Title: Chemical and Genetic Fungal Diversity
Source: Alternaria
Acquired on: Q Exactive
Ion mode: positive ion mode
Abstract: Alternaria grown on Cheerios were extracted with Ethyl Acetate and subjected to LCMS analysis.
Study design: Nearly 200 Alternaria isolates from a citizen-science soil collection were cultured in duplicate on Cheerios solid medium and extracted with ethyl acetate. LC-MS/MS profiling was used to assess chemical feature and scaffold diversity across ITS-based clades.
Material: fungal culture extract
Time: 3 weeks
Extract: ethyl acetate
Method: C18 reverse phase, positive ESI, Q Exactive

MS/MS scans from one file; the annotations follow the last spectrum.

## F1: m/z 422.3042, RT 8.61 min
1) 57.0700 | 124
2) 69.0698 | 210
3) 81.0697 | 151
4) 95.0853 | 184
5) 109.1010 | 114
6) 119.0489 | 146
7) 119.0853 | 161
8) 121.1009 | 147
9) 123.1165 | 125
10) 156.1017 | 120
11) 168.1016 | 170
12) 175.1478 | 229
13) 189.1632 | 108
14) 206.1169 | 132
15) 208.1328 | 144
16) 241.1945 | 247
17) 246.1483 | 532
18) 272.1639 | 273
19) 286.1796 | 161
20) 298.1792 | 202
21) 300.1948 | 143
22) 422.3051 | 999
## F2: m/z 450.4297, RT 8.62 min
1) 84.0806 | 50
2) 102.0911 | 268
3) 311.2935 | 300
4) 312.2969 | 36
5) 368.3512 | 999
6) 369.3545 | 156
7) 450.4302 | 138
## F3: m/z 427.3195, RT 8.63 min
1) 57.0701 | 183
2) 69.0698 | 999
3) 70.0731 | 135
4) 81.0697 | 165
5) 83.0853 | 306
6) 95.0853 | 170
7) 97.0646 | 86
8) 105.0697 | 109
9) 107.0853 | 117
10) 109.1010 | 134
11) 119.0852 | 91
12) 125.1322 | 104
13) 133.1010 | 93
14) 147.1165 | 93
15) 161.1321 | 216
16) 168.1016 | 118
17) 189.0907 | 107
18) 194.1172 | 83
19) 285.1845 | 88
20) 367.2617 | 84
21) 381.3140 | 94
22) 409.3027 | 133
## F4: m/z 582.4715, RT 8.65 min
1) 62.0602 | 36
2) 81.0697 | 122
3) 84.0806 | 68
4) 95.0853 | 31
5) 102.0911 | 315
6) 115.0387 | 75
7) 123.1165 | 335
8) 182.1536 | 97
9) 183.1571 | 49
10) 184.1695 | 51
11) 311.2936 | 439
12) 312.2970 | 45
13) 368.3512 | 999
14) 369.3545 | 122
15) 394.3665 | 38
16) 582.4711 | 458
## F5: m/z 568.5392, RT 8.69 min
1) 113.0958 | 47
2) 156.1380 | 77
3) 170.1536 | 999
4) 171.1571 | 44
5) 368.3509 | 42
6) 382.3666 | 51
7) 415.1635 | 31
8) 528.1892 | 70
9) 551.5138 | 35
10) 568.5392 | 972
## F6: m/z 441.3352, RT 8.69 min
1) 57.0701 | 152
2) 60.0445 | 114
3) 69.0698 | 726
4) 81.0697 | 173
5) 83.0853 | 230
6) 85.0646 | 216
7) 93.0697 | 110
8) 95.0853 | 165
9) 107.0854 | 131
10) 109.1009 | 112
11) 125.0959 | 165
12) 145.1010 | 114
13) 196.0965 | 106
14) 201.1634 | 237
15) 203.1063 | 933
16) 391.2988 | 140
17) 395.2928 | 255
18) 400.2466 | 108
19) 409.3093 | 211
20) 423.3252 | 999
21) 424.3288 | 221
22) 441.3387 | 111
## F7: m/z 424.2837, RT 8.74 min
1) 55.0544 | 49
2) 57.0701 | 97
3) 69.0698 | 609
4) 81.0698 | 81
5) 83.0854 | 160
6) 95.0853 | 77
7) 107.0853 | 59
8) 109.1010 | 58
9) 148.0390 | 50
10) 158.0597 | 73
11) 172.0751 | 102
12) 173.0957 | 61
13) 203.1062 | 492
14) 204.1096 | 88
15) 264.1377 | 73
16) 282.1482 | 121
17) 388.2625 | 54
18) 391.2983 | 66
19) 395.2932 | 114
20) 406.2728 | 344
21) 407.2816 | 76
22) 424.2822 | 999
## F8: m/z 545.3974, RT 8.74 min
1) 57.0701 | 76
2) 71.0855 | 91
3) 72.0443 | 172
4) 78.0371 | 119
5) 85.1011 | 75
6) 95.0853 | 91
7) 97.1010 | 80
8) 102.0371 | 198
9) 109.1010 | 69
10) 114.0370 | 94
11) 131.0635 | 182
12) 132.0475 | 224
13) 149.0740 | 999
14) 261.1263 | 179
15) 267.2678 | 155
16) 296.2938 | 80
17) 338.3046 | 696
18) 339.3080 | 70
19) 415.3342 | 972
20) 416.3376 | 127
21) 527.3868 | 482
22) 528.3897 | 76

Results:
F1 (422.3042): Ion formula probably C28H40NO2+.
Peaks:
  57.0700 C4H9+
  69.0698 C5H9+
  81.0697 C6H9+
  95.0853 C7H11+
  109.1010 C8H13+
  119.0489 C8H7O+
  119.0853 C9H11+
  123.1165 C9H15+
  156.1017 C8H14NO2+
  168.1016 C9H14NO2+
  175.1478 C13H19+
  189.1632 C14H21+
  206.1169 C12H16NO2+
  208.1328 C12H18NO2+
  241.1945 C18H25+ (loss of C10H15NO2)
  246.1483 C15H20NO2+ (loss of C13H20)
  272.1639 C17H22NO2+ (loss of C11H18)
  286.1796 C18H24NO2+ (loss of C10H16)
  298.1792 C19H24NO2+ (loss of C9H16)
  300.1948 C19H26NO2+ (loss of C9H14)
  422.3051 C28H40NO2+ (precursor)
F2 (450.4297): Ion formula C29H56NO2+; adduct and structure open.
Peaks:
  84.0806 C5H10N+
  102.0911 C5H12NO+
  311.2935 C20H39O2+ (loss of C9H17N)
  368.3512 C23H46NO2+ (loss of C6H10)
  450.4302 C29H56NO2+ (precursor)
F3 (427.3195): Ion formula C28H43O3+; adduct and structure open.
Peaks:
  57.0701 C4H9+
  69.0698 C5H9+
  81.0697 C6H9+
  83.0853 C6H11+
  95.0853 C7H11+
  97.0646 C6H9O+
  105.0697 C8H9+
  107.0853 C8H11+
  109.1010 C8H13+
  119.0852 C9H11+
  125.1322 C9H17+
  133.1010 C10H13+
  147.1165 C11H15+
  161.1321 C12H17+
  189.0907 C12H13O2+
  285.1845 C19H25O2+ (loss of C9H18O)
  367.2617 C25H35O2+ (loss of C3H8O)
  381.3140 C27H41O+ (loss of CH2O2)
F4 (582.4715): Ion formula C34H64NO6+; adduct and structure open.
Peaks:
  81.0697 C6H9+
  84.0806 C5H10N+
  102.0911 C5H12NO+
  115.0387 C5H7O3+
  123.1165 C9H15+
  182.1536 C11H20NO+
  184.1695 C11H22NO+
  311.2936 C20H39O2+
  368.3512 C23H46NO2+
  582.4711 C34H64NO6+ (precursor)
F5 (568.5392): Level 4: C34H69N3O3 | [M+H]+.
Peaks:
  113.0958 C7H13O+
  156.1380 C9H18NO+
  170.1536 C10H20NO+
  368.3509 C23H46NO2+
  382.3666 C24H48NO2+ (loss of C10H22N2O)
  568.5392 C34H70N3O3+ (precursor)
F6 (441.3352): Ion formula C29H45O3+; adduct and structure open.
Peaks:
  57.0701 C4H9+
  69.0698 C5H9+
  81.0697 C6H9+
  83.0853 C6H11+
  85.0646 C5H9O+
  93.0697 C7H9+
  95.0853 C7H11+
  107.0854 C8H11+
  109.1009 C8H13+
  125.0959 C8H13O+
  145.1010 C11H13+
  201.1634 C15H21+
  203.1063 C13H15O2+
  391.2988 C28H39O+ (loss of CH6O2)
  395.2928 C27H39O2+ (loss of C2H6O)
  409.3093 C28H41O2+ (loss of CH4O)
  423.3252 C29H43O2+ (loss of H2O)
  441.3387 C29H45O3+ (precursor)
F7 (424.2837): Ion C27H38NO3+, likely [M+H]+ of C27H37NO3; structure open.
Peaks:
  55.0544 C4H7+
  57.0701 C4H9+
  69.0698 C5H9+
  81.0698 C6H9+
  83.0854 C6H11+
  95.0853 C7H11+
  107.0853 C8H11+
  109.1010 C8H13+
  148.0390 C8H6NO2+
  158.0597 C10H8NO+
  172.0751 C11H10NO+
  173.0957 C12H13O+
  203.1062 C13H15O2+
  264.1377 C18H18NO+ (loss of C9H20O2)
  282.1482 C18H20NO2+ (loss of C9H18O)
  388.2625 C27H34NO+ (loss of 2 H2O)
  406.2728 C27H36NO2+ (loss of H2O)
  407.2816 C27H37NO2+•
  424.2822 C27H38NO3+ (precursor)
F8 (545.3974): Ion C29H57N2O5S+, likely [M+H]+ of C29H56N2O5S; structure open.
Peaks:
  57.0701 C4H9+
  71.0855 C5H11+
  72.0443 C3H6NO+
  78.0371 C2H8NS+
  85.1011 C6H13+
  95.0853 C7H11+
  97.1010 C7H13+
  102.0371 C4H8NS+
  109.1010 C8H13+
  114.0370 C5H8NS+
  131.0635 C5H11N2S+
  132.0475 C5H10NOS+
  149.0740 C5H13N2OS+
  267.2678 C18H35O+
  296.2938 C19H38NO+
  338.3046 C21H40NO2+
  415.3342 C23H47N2O2S+ (loss of C6H10O3)
  527.3868 C29H55N2O4S+ (loss of H2O)
Ranked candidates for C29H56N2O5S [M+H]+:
  CCCCCCCCCCCCCCCCCC(=O)SCCNC(=O)CCNC(=O)C(O)C(C)(C)CO (in silico) 0.21
  not listed 0.79
